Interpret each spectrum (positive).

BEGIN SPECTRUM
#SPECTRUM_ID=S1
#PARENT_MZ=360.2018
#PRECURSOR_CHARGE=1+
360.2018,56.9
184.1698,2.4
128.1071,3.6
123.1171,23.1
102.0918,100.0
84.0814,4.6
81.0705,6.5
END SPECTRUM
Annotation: The ion is C17H30NO7+. RT 168 s.
Peak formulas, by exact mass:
- 360.2018: C17H30NO7+ precursor
- 123.1171: C9H15+
- 102.0918: C5H12NO+
- 84.0814: C5H10N+
- 81.0705: C6H9+

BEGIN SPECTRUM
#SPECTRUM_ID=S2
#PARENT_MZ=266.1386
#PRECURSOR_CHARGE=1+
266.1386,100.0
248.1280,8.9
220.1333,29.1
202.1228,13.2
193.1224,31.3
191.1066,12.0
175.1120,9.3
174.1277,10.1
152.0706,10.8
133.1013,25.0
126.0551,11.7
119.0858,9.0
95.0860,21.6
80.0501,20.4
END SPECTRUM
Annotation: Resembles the [M+H]+ spectrum of 3-Pyrrolidineacetic acid, 2-carboxy-4-[(1Z,3E,5R)-5-carboxy-1-methyl-1,3-hexadien-1-yl]-, (2S,3S,4S)- (CC(=CC=CC(C)C(=O)O)C1CNC(C(=O)O)C1CC(=O)O, m/z 312.1442); the precursor differs by -CH2O2. 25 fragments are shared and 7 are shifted. Formula C14H19NO4, [M+H]+. The formula is firmer than the structure. RT 202 s.
Peak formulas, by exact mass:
- 266.1386: C14H20NO4+ precursor
- 248.1280: C14H18NO3+ (H2O lost)
- 220.1333: C13H18NO2+ (CH2O2 lost)
- 202.1228: C13H16NO+ (CH2O2 + H2O lost)
- 193.1224: C12H17O2+ (C2H3NO2 lost)
- 191.1066: C12H15O2+ (C2H5NO2 lost)
- 175.1120: C12H15O+ (C2H5NO3 lost)
- 174.1277: C12H16N+ (C2H4O4 lost)
- 152.0706: C8H10NO2+
- 133.1013: C10H13+
- 126.0551: C6H8NO2+
- 119.0858: C9H11+
- 95.0860: C7H11+
- 80.0501: C5H6N+

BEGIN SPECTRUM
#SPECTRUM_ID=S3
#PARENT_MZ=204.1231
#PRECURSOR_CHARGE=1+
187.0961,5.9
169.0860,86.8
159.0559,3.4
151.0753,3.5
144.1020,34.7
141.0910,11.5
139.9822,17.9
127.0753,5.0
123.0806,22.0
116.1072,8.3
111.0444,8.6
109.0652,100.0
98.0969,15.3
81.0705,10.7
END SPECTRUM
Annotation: The ion is C9H18NO4+. RT 188 s.
Peak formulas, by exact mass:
- 187.0961: C9H15O4+ (NH3 lost)
- 169.0860: C9H13O3+ (H2O + NH3 lost)
- 141.0910: C8H13O2+ (CH5NO2 lost)
- 127.0753: C7H11O2+ (C2H7NO2 lost)
- 123.0806: C8H11O+ (CH7NO3 lost)
- 111.0444: C6H7O2+ (C3H11NO2 lost)
- 109.0652: C7H9O+ (C2H9NO3 lost)
- 81.0705: C6H9+

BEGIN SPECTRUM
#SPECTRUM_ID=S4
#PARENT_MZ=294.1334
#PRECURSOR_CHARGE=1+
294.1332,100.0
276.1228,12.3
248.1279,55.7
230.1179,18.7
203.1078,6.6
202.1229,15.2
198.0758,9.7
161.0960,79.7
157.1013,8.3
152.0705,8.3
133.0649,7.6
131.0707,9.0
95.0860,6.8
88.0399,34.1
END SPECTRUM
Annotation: The ion is C15H20NO5+. RT 201 s.
Ranked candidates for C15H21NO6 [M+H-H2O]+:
- 30% Domoic acid, CC(=CC=CC(C)C(=O)O)C1CNC(C(=O)O)C1CC(=O)O
- 70% other
Peak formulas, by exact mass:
- 294.1332: C15H20NO5+ precursor
- 276.1228: C15H18NO4+ (H2O lost)
- 248.1279: C14H18NO3+ (CH2O2 lost)
- 230.1179: C14H16NO2+ (CH2O2 + H2O lost)
- 203.1078: C13H15O2+ (C2H5NO3 lost)
- 202.1229: C13H16NO+ (C2H4O4 lost)
- 198.0758: C9H12NO4+ (C6H8O lost)
- 161.0960: C11H13O+
- 157.1013: C12H13+
- 152.0705: C8H10NO2+
- 133.0649: C9H9O+
- 131.0707: C6H11O3+
- 95.0860: C7H11+
- 88.0399: C3H6NO2+

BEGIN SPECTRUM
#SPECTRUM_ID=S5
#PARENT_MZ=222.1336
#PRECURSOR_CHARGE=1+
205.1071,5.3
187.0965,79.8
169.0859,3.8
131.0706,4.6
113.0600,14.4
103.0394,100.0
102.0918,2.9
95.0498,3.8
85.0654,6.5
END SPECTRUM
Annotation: Likely formula C9H16O5 ([M+NH4]+, ion C9H20NO5+). RT 176 s.
Peak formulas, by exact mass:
- 205.1071: C9H17O5+ (NH3 lost)
- 187.0965: C9H15O4+ (H2O + NH3 lost)
- 131.0706: C6H11O3+ (C3H9NO2 lost)
- 113.0600: C6H9O2+
- 103.0394: C4H7O3+
- 85.0654: C5H9O+

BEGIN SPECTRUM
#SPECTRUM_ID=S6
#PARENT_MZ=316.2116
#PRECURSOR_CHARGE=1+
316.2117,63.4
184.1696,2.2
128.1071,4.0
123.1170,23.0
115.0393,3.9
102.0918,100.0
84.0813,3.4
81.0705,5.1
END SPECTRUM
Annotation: Likely formula C16H29NO5 ([M+H]+, ion C16H30NO5+). Likely class: Fatty Acyls. RT 195 s.
Ranked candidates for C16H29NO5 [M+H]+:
- 11% COC(=O)CCC(=O)OCCN1C(C)(C)CC(O)CC1(C)C
- 3% CC1(C)CC(OC(=O)CCCC(=O)O)CC(C)(C)N1CCO (in silico)
- 3% COC(=O)CCC(=O)OC1CC(C)(C)N(CCO)C(C)(C)C1 (in silico)
- 83% other
Peak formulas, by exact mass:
- 316.2117: C16H30NO5+ precursor
- 128.1071: C7H14NO+
- 123.1170: C9H15+
- 102.0918: C5H12NO+
- 81.0705: C6H9+

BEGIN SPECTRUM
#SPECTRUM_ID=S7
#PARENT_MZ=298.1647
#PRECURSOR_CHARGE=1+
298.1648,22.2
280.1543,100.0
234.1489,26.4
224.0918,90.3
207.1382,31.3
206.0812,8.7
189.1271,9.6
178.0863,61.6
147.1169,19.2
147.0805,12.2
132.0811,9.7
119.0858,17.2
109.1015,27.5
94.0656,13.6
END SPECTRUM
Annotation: Likely formula C15H23NO5 ([M+H]+, ion C15H24NO5+). RT 192 s.
Peak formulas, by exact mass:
- 298.1648: C15H24NO5+ precursor
- 280.1543: C15H22NO4+ (H2O lost)
- 234.1489: C14H20NO2+ (CH2O2 + H2O lost)
- 224.0918: C11H14NO4+ (C4H10O lost)
- 207.1382: C13H19O2+ (C2H5NO3 lost)
- 189.1271: C13H17O+
- 178.0863: C10H12NO2+
- 147.1169: C11H15+
- 147.0805: C10H11O+
- 132.0811: C9H10N+
- 119.0858: C9H11+
- 109.1015: C8H13+
- 94.0656: C6H8N+

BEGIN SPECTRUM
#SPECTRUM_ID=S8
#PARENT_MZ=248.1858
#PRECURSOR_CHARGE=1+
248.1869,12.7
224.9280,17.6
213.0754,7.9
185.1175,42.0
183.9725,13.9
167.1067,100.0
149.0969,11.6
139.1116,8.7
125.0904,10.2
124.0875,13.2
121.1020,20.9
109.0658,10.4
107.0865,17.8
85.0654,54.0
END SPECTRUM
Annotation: Likely formula C12H22O4 ([M+NH4]+, ion C12H26NO4+). RT 165 s.
Peak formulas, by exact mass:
- 248.1869: C12H26NO4+ precursor
- 185.1175: C10H17O3+ (C2H9NO lost)
- 167.1067: C10H15O2+ (C2H11NO2 lost)
- 149.0969: C10H13O+ (C2H13NO3 lost)
- 139.1116: C9H15O+
- 121.1020: C9H13+
- 109.0658: C7H9O+
- 107.0865: C8H11+
- 85.0654: C5H9O+

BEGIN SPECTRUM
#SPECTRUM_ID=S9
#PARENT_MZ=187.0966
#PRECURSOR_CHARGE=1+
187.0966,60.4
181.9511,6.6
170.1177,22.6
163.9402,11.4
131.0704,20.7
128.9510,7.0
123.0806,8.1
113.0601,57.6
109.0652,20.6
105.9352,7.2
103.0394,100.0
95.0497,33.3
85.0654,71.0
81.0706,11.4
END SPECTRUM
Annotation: The ion is C9H15O4+. RT 170 s.
Peak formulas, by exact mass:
- 187.0966: C9H15O4+ precursor
- 131.0704: C6H11O3+ (C3H4O lost)
- 123.0806: C8H11O+ (CH2O2 + H2O lost)
- 113.0601: C6H9O2+ (C3H6O2 lost)
- 109.0652: C7H9O+ (C2H6O3 lost)
- 103.0394: C4H7O3+ (C5H8O lost)
- 95.0497: C6H7O+ (C3H8O3 lost)
- 85.0654: C5H9O+
- 81.0706: C6H9+

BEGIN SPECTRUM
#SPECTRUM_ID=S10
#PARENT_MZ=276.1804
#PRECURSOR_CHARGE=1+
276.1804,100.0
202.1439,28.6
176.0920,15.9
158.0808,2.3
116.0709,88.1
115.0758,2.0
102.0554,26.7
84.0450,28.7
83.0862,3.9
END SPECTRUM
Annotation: Tentative composition C13H26NO5+. RT 195 s.
Peak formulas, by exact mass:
- 276.1804: C13H26NO5+ precursor
- 202.1439: C10H20NO3+ (C3H6O2 lost)
- 176.0920: C7H14NO4+
- 116.0709: C5H10NO2+
- 102.0554: C4H8NO2+
- 84.0450: C4H6NO+
- 83.0862: C6H11+

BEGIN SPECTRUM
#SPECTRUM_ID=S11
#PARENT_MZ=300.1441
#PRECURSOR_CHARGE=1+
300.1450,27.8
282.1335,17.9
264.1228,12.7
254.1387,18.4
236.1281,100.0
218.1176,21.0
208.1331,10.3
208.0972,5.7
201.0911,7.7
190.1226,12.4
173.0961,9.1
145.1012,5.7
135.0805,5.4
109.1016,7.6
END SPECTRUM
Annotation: Likely formula C14H21NO6 ([M+H]+, ion C14H22NO6+). RT 200 s.
Peak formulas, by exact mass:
- 300.1450: C14H22NO6+ precursor
- 282.1335: C14H20NO5+ (H2O lost)
- 264.1228: C14H18NO4+ (2 H2O lost)
- 254.1387: C13H20NO4+ (CH2O2 lost)
- 236.1281: C13H18NO3+ (CH2O2 + H2O lost)
- 218.1176: C13H16NO2+ (CH6O4 lost)
- 208.1331: C12H18NO2+ (C2H4O4 lost)
- 208.0972: C11H14NO3+ (C3H8O3 lost)
- 201.0911: C13H13O2+ (CH9NO4 lost)
- 190.1226: C12H16NO+
- 173.0961: C12H13O+
- 145.1012: C11H13+
- 135.0805: C9H11O+
- 109.1016: C8H13+

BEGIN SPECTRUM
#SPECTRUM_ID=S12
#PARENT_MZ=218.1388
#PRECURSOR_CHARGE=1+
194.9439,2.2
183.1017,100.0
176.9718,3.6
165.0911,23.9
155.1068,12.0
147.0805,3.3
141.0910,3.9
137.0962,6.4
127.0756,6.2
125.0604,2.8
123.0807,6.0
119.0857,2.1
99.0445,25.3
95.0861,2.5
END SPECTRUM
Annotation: The ion is C10H20NO4+. RT 184 s.
Peak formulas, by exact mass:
- 183.1017: C10H15O3+ (H2O + NH3 lost)
- 165.0911: C10H13O2+ (2 H2O + NH3 lost)
- 155.1068: C9H15O2+ (CH5NO2 lost)
- 137.0962: C9H13O+ (CH7NO3 lost)
- 127.0756: C7H11O2+ (C3H9NO2 lost)
- 123.0807: C8H11O+ (C2H9NO3 lost)
- 99.0445: C5H7O2+

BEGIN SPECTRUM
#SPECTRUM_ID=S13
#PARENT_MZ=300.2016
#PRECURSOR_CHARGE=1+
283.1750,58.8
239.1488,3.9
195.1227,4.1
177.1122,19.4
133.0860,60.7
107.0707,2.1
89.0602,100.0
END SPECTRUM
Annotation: Hexaethylene glycol, OCCOCCOCCOCCOCCOCCO; C12H26O7, [M+NH4]+. No standard was run. Likely class: Organooxygen compounds. RT 172 s.
Ranked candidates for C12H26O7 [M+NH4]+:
- 95% Hexaethylene glycol, OCCOCCOCCOCCOCCOCCO
- 5% other
Peak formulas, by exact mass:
- 283.1750: C12H27O7+ (NH3 lost)
- 195.1227: C8H19O5+
- 133.0860: C6H13O3+
- 89.0602: C4H9O2+

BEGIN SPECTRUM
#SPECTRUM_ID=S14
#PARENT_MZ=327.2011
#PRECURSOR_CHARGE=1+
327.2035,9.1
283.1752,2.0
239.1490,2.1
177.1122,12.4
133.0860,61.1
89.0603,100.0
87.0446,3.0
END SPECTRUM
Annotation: The ion is C14H31O8+. Likely class: Organooxygen compounds. RT 198 s.
Peak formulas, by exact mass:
- 327.2035: C14H31O8+ precursor
- 177.1122: C8H17O4+
- 133.0860: C6H13O3+
- 89.0603: C4H9O2+

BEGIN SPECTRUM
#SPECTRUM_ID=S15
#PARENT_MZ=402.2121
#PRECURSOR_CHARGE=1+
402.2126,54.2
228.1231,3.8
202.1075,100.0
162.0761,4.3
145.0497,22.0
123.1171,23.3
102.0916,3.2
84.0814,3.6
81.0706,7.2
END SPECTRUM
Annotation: The ion is C19H32NO8+. Likely class: Carboxylic acids and derivatives. RT 196 s.
Peak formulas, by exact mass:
- 402.2126: C19H32NO8+ precursor
- 202.1075: C9H16NO4+
- 162.0761: C6H12NO4+
- 145.0497: C6H9O4+
- 123.1171: C9H15+
- 81.0706: C6H9+

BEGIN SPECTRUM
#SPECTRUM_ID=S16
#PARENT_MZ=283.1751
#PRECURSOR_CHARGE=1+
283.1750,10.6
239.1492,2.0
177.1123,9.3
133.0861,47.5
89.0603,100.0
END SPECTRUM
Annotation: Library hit: Hexaethylene glycol; C12H26O7; [M+H]+; C(COCCO)OCCOCCOCCOCCO. Class: Organooxygen compounds. May be an in-source fragment of S13. RT 172 s.
Peak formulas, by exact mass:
- 283.1750: C12H27O7+ precursor
- 239.1492: C10H23O6+ (C2H4O lost)
- 177.1123: C8H17O4+
- 133.0861: C6H13O3+
- 89.0603: C4H9O2+

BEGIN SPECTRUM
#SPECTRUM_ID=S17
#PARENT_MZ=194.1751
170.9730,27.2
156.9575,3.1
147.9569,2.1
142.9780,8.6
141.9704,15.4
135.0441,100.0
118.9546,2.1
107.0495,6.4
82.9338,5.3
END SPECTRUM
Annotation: Unassigned. RT 188 s.

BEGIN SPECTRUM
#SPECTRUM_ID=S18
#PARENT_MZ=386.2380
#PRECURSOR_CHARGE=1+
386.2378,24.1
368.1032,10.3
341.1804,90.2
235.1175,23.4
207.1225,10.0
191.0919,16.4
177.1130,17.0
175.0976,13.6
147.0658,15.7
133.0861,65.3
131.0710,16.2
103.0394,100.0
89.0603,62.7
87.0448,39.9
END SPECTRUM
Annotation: Likely formula C16H32O9 ([M+NH4]+, ion C16H36NO9+). RT 199 s.
Ranked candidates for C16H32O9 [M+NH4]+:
- 14% CCOC(=O)COCCOCCOCCOCCOCCOCCO
- 86% other
Peak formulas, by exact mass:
- 386.2378: C16H36NO9+ precursor
- 207.1225: C9H19O5+
- 191.0919: C8H15O5+
- 177.1130: C8H17O4+
- 175.0976: C8H15O4+
- 147.0658: C6H11O4+
- 133.0861: C6H13O3+
- 131.0710: C6H11O3+
- 103.0394: C4H7O3+
- 89.0603: C4H9O2+
- 87.0448: C4H7O2+

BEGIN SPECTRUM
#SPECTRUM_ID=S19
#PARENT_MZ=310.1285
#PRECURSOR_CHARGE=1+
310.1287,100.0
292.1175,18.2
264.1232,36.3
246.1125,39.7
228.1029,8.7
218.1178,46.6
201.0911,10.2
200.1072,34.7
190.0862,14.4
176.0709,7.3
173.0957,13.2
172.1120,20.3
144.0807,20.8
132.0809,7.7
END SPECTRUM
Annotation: The ion is C15H20NO6+. RT 194 s.
Peak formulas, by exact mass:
- 310.1287: C15H20NO6+ precursor
- 264.1232: C14H18NO4+ (CH2O2 lost)
- 246.1125: C14H16NO3+ (CH2O2 + H2O lost)
- 228.1029: C14H14NO2+ (CH6O4 lost)
- 218.1178: C13H16NO2+ (C2H4O4 lost)
- 201.0911: C13H13O2+
- 200.1072: C13H14NO+
- 190.0862: C11H12NO2+
- 176.0709: C10H10NO2+
- 173.0957: C12H13O+
- 172.1120: C12H14N+
- 144.0807: C10H10N+
- 132.0809: C9H10N+

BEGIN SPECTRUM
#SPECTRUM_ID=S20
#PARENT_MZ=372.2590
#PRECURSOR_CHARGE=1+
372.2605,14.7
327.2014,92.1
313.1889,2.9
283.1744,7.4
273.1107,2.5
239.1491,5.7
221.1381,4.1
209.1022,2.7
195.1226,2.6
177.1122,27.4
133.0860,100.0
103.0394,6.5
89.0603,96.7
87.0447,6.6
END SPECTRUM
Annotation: Likely formula C16H34O8 ([M+NH4]+, ion C16H38NO8+). Likely class: Organooxygen compounds. RT 193 s.
Ranked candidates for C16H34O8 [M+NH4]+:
- 20% CCOCCOCCOCCOCCOCCOCCOCCO
- 80% other
Peak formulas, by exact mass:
- 372.2605: C16H38NO8+ precursor
- 327.2014: C14H31O8+ (C2H7N lost)
- 239.1491: C10H23O6+
- 177.1122: C8H17O4+
- 133.0860: C6H13O3+
- 103.0394: C4H7O3+
- 89.0603: C4H9O2+
- 87.0447: C4H7O2+

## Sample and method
Organism: Pseudo-nitzschia multiseries
MS platform: Q Exactive
Study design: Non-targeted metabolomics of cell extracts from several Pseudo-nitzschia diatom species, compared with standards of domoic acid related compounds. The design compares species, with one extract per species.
Method: Q Exactive, positive mode, top5 DDA
Extract: 20% methanol
Material: cell extract
Dataset: Pseudonitzschia Cell Extracts 191228
